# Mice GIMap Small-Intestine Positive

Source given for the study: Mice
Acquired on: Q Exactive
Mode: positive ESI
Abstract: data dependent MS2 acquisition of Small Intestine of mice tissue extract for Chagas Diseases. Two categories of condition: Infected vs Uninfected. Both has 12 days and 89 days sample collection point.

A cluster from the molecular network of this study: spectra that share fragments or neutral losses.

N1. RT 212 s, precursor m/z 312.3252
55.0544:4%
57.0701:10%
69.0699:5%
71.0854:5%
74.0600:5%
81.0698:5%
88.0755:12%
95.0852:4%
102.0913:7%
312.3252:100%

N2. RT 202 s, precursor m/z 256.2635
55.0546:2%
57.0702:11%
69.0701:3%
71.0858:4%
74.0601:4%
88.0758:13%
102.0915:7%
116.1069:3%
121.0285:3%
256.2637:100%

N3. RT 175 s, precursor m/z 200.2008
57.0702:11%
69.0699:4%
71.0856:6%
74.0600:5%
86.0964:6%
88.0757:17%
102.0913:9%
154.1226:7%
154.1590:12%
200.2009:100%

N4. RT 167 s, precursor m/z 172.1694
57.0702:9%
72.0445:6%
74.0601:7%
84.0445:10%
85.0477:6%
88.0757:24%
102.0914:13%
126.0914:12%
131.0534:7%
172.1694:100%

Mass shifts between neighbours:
N1 = N2 +C4H8 (56.0616)
N2 = N3 +C4H8 (56.0627)
N3 = N4 +C2H4 (28.0314)

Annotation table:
N2: Palmitamide, C16H33NO, [M+H]+, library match (level 2). SMILES CCCCCCCCCCCCCCCC(N)=O Chain isomers are possible. Belongs to Lipids and lipid-like molecules / Fatty Acyls.
N1: Composition C20H42NO+; not identified further. Class: Fatty Acyls.
N3: Likely formula C12H25NO ([M+H]+, ion C12H26NO+).
N4: Likely formula C10H21NO ([M+H]+, ion C10H22NO+).
